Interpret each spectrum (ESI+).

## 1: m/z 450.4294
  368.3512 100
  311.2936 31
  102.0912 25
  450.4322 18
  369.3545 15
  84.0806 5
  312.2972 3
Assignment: Ion formula C29H56NO2+; adduct and structure open. Estimated probability 0.97. Eluted at 8.6 min.
Fragment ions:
m/z 450.4322 precursor
m/z 368.3512 C23H46NO2+ (loss of C6H10)
m/z 311.2936 C20H39O2+
m/z 102.0912 C5H12NO+
m/z 84.0806 C5H10N+

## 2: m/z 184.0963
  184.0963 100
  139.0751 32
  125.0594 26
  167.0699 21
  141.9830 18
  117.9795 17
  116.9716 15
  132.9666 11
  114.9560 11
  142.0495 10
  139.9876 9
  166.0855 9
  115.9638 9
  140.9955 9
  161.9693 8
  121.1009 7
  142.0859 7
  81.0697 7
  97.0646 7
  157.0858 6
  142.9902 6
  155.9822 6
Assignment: Ion formula C9H14NO3+; adduct and structure open. Estimated probability 0.99. Eluted at 8.6 min.
Fragment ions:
m/z 184.0963 precursor
m/z 167.0699 C9H11O3+ (loss of NH3)
m/z 166.0855 C9H12NO2+ (loss of H2O)
m/z 157.0858 C8H13O3+ (loss of HCN)
m/z 142.0859 C7H12NO2+ (loss of C2H2O)
m/z 142.0495 C6H8NO3+ (loss of C3H6)
m/z 139.0751 C8H11O2+ (loss of CH3NO)
m/z 125.0594 C7H9O2+ (loss of C2H5NO)
m/z 97.0646 C6H9O+ (loss of C3H5NO2)
m/z 81.0697 C6H9+

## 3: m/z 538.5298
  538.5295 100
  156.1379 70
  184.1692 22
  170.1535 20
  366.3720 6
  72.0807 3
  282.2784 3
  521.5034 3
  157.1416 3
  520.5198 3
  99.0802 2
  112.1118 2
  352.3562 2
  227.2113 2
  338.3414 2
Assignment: C33H68N3O2+; most likely C33H67N3O2 as [M+H]+. No structure assigned. Likely class: Fatty Acyls. Estimated probability 0.86. Eluted at 8.6 min.
Fragment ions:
m/z 538.5295 precursor
m/z 521.5034 C33H65N2O2+ (loss of NH3)
m/z 366.3720 C24H48NO+
m/z 282.2784 C18H36NO+
m/z 184.1692 C11H22NO+
m/z 170.1535 C10H20NO+
m/z 156.1379 C9H18NO+
m/z 72.0807 C4H10N+

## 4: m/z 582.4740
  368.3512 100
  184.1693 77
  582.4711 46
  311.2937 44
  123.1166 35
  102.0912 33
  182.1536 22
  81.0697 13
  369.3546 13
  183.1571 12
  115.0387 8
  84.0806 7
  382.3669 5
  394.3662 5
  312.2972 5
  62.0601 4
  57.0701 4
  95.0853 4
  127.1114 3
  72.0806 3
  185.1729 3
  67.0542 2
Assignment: Ion formula C34H64NO6+; adduct and structure open. Estimated probability 0.93. Eluted at 8.7 min.
Fragment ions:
m/z 582.4711 precursor
m/z 394.3662 C25H48NO2+
m/z 382.3669 C24H48NO2+
m/z 368.3512 C23H46NO2+
m/z 311.2937 C20H39O2+
m/z 184.1693 C11H22NO+
m/z 182.1536 C11H20NO+
m/z 123.1166 C9H15+
m/z 115.0387 C5H7O3+
m/z 102.0912 C5H12NO+
m/z 84.0806 C5H10N+
m/z 81.0697 C6H9+
m/z 62.0601 C2H8NO+
m/z 57.0701 C4H9+

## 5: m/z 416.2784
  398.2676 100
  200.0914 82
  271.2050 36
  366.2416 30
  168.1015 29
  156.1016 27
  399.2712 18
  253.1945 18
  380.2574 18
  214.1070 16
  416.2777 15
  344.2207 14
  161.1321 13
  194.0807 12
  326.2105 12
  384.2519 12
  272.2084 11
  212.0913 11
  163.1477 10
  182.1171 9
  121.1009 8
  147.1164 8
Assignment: C25H38NO4+; most likely C25H37NO4 as [M+H]+. No structure assigned. Estimated probability 0.99. Eluted at 8.7 min.
Fragment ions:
m/z 416.2777 precursor
m/z 398.2676 C25H36NO3+ (loss of H2O)
m/z 384.2519 C24H34NO3+ (loss of CH4O)
m/z 380.2574 C25H34NO2+ (loss of 2 H2O)
m/z 366.2416 C24H32NO2+ (loss of CH6O2)
m/z 344.2207 C21H30NO3+ (loss of C4H8O)
m/z 326.2105 C21H28NO2+ (loss of C4H10O2)
m/z 271.2050 C19H27O+
m/z 253.1945 C19H25+
m/z 214.1070 C10H16NO4+
m/z 212.0913 C10H14NO4+
m/z 200.0914 C9H14NO4+
m/z 194.0807 C10H12NO3+
m/z 182.1171 C10H16NO2+
m/z 168.1015 C9H14NO2+
m/z 163.1477 C12H19+
m/z 161.1321 C12H17+
m/z 156.1016 C8H14NO2+
m/z 147.1164 C11H15+
Candidates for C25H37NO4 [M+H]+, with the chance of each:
CC1CC(C)C2C(C=CC(C3(C)OC3C)C2C(=O)C2=C(O)C(C(C)C)N(C)C2=O)C1 0.22
none of these 0.78

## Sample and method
Species: Alternaria
Mass spectrometer: Q Exactive
Study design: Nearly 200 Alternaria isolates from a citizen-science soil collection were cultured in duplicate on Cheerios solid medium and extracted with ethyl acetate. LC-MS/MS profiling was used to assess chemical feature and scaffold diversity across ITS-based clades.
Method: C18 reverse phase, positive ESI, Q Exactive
Extract: ethyl acetate
Time: 3 weeks
Material: fungal culture extract
Study: Chemical and Genetic Fungal Diversity
